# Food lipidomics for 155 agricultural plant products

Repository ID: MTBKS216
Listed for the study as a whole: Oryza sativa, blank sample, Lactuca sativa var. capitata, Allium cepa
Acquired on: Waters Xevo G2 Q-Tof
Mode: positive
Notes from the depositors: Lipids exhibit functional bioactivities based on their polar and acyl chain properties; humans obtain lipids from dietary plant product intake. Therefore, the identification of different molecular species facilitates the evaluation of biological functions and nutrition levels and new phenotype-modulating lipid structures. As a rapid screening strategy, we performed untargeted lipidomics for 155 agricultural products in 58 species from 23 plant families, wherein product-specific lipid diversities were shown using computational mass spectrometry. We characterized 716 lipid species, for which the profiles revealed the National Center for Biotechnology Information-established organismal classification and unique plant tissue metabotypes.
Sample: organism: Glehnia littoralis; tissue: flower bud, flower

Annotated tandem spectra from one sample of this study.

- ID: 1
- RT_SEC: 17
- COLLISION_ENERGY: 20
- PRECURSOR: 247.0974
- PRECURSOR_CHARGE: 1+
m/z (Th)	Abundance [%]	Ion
175.041	100.00	C10H7O3+
247.100	61.57	C14H15O4+ (precursor)
229.089	56.20	C14H13O3+
176.047	49.05
147.044	41.33	C9H7O2+
213.057	34.72	C13H9O3+
175.032	32.69
214.064	30.18
103.049	20.94
211.078	16.89	C14H11O2+
119.050	14.54	C8H7O+
131.050	12.71	C9H7O+
132.047	11.80
214.043	10.96
103.043	9.28
213.046	9.16
158.073	8.03
148.051	7.95
230.095	7.50
177.047	7.37
185.057	7.32
155.092	6.05
Level 3: C14H14O4 | [M+H]+ | Marmesin or isomer | O=c1ccc2cc3c(cc2o1)OC(C(C)(C)O)C3. Compound class: Phenylpropanoids and polyketides / Coumarins and derivatives.

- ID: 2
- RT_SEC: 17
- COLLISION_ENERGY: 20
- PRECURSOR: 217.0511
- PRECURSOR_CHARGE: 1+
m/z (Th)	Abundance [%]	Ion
174.033	100.00
202.026	94.09
161.062	54.10
118.042	35.40
217.051	24.00	C12H9O4+ (precursor)
146.039	22.03
175.036	17.66
203.030	12.27
146.033	11.83
145.032	11.79
162.064	9.36
115.057	9.31
189.056	7.97	C11H9O3+
119.045	7.27
131.050	5.35	C9H7O+
145.065	4.48
185.019	3.79
158.035	3.42
203.041	3.16
methoxsalen, C12H8O4, [M+H]+, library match (level 2). SMILES c1coc2c(OC)c3oc(=O)ccc3cc12 Isomers are not excluded. Class: Phenylpropanoids and polyketides > Coumarins and derivatives.

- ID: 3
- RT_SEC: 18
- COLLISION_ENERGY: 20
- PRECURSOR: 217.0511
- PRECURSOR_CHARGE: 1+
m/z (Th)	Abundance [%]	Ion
202.027	100.00
174.033	97.80
161.062	56.64	C10H9O2+
118.043	31.45
217.053	28.59	C12H9O4+ (precursor)
146.037	20.85
203.029	19.03
145.033	12.26
185.025	11.83
175.035	11.44
189.059	10.52
115.057	8.82
162.068	7.75
145.025	6.23
131.052	5.77
175.043	4.36
157.032	3.86
158.040	3.77
129.038	3.32
173.064	3.31
The ion is C12H9O4+. Likely class: Coumarins and derivatives.

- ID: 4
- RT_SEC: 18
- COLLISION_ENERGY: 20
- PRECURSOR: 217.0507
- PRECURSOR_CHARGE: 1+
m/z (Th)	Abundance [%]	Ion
174.032	100.00
202.028	73.49
161.062	41.94	C10H9O2+
118.044	30.69
217.051	19.76	C12H9O4+ (precursor)
146.036	18.14
203.031	14.27
175.036	14.22
145.027	9.39
131.051	7.83	C9H7O+
162.065	6.19
185.024	5.90
115.056	5.77
145.036	4.81
189.057	4.46	C11H9O3+
146.026	4.29
157.028	4.22
117.034	3.50
The ion is C12H9O4+. Likely class: Coumarins and derivatives.

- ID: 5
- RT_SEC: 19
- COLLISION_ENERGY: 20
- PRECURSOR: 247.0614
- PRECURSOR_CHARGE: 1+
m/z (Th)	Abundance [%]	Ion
217.015	100.00
189.021	22.89
161.025	20.81	C9H5O3+
232.038	18.71
218.018	17.44
175.041	12.79
105.036	9.01
133.028	7.15	C8H5O2+
229.087	6.88
176.049	5.95
247.063	5.56	C13H11O5+ (precursor)
232.027	4.32
147.047	3.42
171.008	3.32
Neutral formula C13H10O5 ([M+H]+); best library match Isopimpinellin, SMILES COc1c2ccoc2c(OC)c2oc(=O)ccc12. (Phenylpropanoids and polyketides > Coumarins and derivatives)

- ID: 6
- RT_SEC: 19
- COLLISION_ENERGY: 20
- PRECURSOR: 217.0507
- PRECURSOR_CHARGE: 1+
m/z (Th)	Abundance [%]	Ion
174.034	100.00
202.028	76.27
161.062	40.77	C10H9O2+
217.052	22.06	C12H9O4+ (precursor)
146.039	21.18
118.044	21.03
145.032	13.96
185.026	11.07
175.037	10.97
115.056	8.62	C9H7+
203.033	8.21
203.019	8.09
189.056	7.23	C11H9O3+
131.051	5.17	C9H7O+
173.059	3.94
158.035	3.70
129.036	3.33
162.063	3.17
The ion is C12H9O4+. Likely class: Coumarins and derivatives.

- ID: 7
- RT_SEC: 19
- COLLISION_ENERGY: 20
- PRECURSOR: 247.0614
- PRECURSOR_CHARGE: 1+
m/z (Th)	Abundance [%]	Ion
217.015	100.00
189.019	20.61
232.038	17.64
161.025	14.23	C9H5O3+
218.019	13.39
133.030	7.93	C8H5O2+
105.036	7.78	C7H5O+
247.062	6.81	C13H11O5+ (precursor)
175.042	4.82
171.011	3.14
Putatively Isopimpinellin (C13H10O5, [M+H]+): o1c(=O)ccc2c(OC)c3ccoc3c(OC)c12. Belongs to Phenylpropanoids and polyketides / Coumarins and derivatives.

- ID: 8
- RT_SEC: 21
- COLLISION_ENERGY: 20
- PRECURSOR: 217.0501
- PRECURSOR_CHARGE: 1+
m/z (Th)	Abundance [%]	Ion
202.027	100.00
174.032	67.38
118.043	25.32
217.050	19.73	C12H9O4+ (precursor)
146.038	17.33
203.030	13.76
161.060	12.04	C10H9O2+
175.035	9.33
115.057	6.92
145.030	6.74	C9H5O2+
131.050	6.19	C9H7O+
The ion is C12H9O4+. Likely class: Coumarins and derivatives.

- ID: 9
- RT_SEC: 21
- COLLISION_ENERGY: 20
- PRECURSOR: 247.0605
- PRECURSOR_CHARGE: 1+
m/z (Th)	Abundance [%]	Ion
217.014	100.00
189.019	21.45
232.037	16.82
161.024	15.66	C9H5O3+
218.018	13.51
133.030	6.98	C8H5O2+
105.034	6.52	C7H5O+
247.060	5.48	C13H11O5+ (precursor)
Neutral formula C13H10O5 ([M+H]+); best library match Isopimpinellin, SMILES COc1c2ccoc2c(OC)c2oc(=O)ccc12. Belongs to Coumarins and derivatives.

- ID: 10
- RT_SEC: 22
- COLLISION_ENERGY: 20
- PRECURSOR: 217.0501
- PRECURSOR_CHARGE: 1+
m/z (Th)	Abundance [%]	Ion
202.027	100.00
174.032	62.50
118.043	23.00
146.037	19.20
217.050	18.82	C12H9O4+ (precursor)
203.030	14.61
161.060	10.32	C10H9O2+
175.036	8.33
115.055	6.83	C9H7+
131.050	6.43	C9H7O+
145.030	5.18	C9H5O2+
The ion is C12H9O4+. Likely class: Coumarins and derivatives.

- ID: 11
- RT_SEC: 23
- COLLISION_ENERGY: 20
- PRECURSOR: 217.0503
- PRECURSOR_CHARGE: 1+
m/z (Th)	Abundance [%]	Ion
202.027	100.00
174.032	67.29
118.043	26.98
146.037	20.74
203.029	15.52
217.051	15.38	C12H9O4+ (precursor)
175.036	9.74
161.061	7.28
115.055	6.83	C9H7+
145.030	6.65	C9H5O2+
131.050	5.71	C9H7O+
119.047	3.56
156.024	3.53
[M+H]+ of Bergapten (C12H8O4); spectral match. COc1c2ccoc2cc2oc(=O)ccc12 Ambiguous: methoxsalen (COc1c2occc2cc2ccc(=O)oc12) fits too. Class: Phenylpropanoids and polyketides > Coumarins and derivatives.

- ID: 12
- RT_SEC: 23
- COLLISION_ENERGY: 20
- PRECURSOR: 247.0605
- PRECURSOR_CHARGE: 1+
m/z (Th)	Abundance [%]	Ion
217.014	100.00
189.019	23.08
232.038	16.31
161.024	16.27	C9H5O3+
218.017	14.87
105.034	8.51	C7H5O+
133.030	7.81	C8H5O2+
247.060	6.44	C13H11O5+ (precursor)
[M+H]+ of Isopimpinellin (C13H10O5); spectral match. o1c(=O)ccc2c(OC)c3ccoc3c(OC)c12. Belongs to Coumarins and derivatives.

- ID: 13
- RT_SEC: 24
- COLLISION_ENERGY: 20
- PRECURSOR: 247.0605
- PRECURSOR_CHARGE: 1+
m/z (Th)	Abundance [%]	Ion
217.014	100.00
189.019	23.05
232.036	17.80
161.025	13.65	C9H5O3+
218.017	12.60
105.035	8.56	C7H5O+
133.028	7.53	C8H5O2+
247.060	5.37	C13H11O5+ (precursor)
Isopimpinellin, C13H10O5, [M+H]+, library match (level 2). SMILES O(C)c1c2ccoc2c(OC)c2oc(=O)ccc12. Class: Phenylpropanoids and polyketides > Coumarins and derivatives.

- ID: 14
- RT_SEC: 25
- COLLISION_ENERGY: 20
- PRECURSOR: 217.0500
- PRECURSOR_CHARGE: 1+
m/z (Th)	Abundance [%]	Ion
202.027	100.00
174.032	64.75
146.037	24.38
118.043	24.26
217.050	14.67	C12H9O4+ (precursor)
203.030	14.49
175.035	8.32
115.056	7.29	C9H7+
131.050	6.87	C9H7O+
161.060	5.13
145.030	4.75	C9H5O2+
C12H8O4, seen as [M+H]+. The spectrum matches Bergapten, c12cc3oc(=O)ccc3c(OC)c1cco2 (MSI level 2). Class: Phenylpropanoids and polyketides > Coumarins and derivatives.

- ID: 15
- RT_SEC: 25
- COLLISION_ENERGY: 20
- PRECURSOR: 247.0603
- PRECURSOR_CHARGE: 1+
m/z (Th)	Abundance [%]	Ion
217.014	100.00
189.019	21.24
232.037	17.80
161.024	14.83	C9H5O3+
218.018	13.94
133.030	7.70	C8H5O2+
105.034	7.48	C7H5O+
247.062	5.50	C13H11O5+ (precursor)
233.040	4.41
C13H10O5, seen as [M+H]+. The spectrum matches Isopimpinellin, c1coc2c(OC)c3oc(=O)ccc3c(OC)c12 (MSI level 2). Class: Coumarins and derivatives.

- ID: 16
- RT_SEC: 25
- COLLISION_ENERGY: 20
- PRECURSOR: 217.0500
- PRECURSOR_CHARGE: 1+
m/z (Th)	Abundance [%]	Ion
202.026	100.00
174.032	55.66
118.042	20.84
146.037	19.38
217.050	16.17	C12H9O4+ (precursor)
203.031	14.78
175.036	7.82
115.056	6.63	C9H7+
131.051	5.75	C9H7O+
145.030	4.47	C9H5O2+
161.059	3.10
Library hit: Bergapten; C12H8O4; [M+H]+; o1c(=O)ccc2c(OC)c3ccoc3cc12. (Phenylpropanoids and polyketides / Coumarins and derivatives)

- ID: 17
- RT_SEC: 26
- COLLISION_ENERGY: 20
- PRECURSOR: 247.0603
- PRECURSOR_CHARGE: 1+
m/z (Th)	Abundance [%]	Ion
217.014	100.00
189.019	20.74
232.038	15.67
218.017	13.88
161.024	13.18	C9H5O3+
105.034	8.28	C7H5O+
247.060	6.87	C13H11O5+ (precursor)
133.030	6.78	C8H5O2+
190.020	4.44
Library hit: Isopimpinellin; C13H10O5; [M+H]+; COc1c2ccoc2c(OC)c2oc(=O)ccc12. Belongs to Coumarins and derivatives.

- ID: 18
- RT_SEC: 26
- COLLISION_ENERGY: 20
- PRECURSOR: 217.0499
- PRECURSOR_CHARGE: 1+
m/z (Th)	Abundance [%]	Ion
202.027	100.00
174.032	56.79
118.043	23.60
146.038	17.07
217.050	15.12	C12H9O4+ (precursor)
203.030	14.88
115.056	7.31	C9H7+
175.037	7.29
131.051	5.80	C9H7O+
145.030	5.09	C9H5O2+
156.021	3.40
Neutral formula C12H8O4 ([M+H]+); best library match Bergapten, SMILES COc1c2ccoc2cc2oc(=O)ccc12. Belongs to Coumarins and derivatives.

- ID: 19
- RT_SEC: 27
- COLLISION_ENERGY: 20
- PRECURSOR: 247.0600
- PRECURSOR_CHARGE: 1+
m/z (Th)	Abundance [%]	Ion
217.013	100.00
189.020	21.04
232.037	18.10
161.025	12.04	C9H5O3+
218.017	8.54
105.036	8.28
247.060	6.30	C13H11O5+ (precursor)
133.028	5.82	C8H5O2+
218.026	3.79
[M+H]+, C13H10O5, COc1c2ccoc2c(OC)c2oc(=O)ccc12, Isopimpinellin [level 2]. Class: Phenylpropanoids and polyketides > Coumarins and derivatives.

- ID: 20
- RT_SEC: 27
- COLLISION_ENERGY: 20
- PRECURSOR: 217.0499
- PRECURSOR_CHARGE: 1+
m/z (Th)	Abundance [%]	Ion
202.027	100.00
174.032	54.74
217.050	21.39	C12H9O4+ (precursor)
118.042	19.80
146.038	16.76
203.029	16.02
175.036	6.98
115.055	6.86	C9H7+
145.030	5.91	C9H5O2+
173.022	4.98
131.051	4.52
Level 2: Bergapten | C12H8O4 | [M+H]+ | COc1c2ccoc2cc2oc(=O)ccc12. Belongs to Coumarins and derivatives.
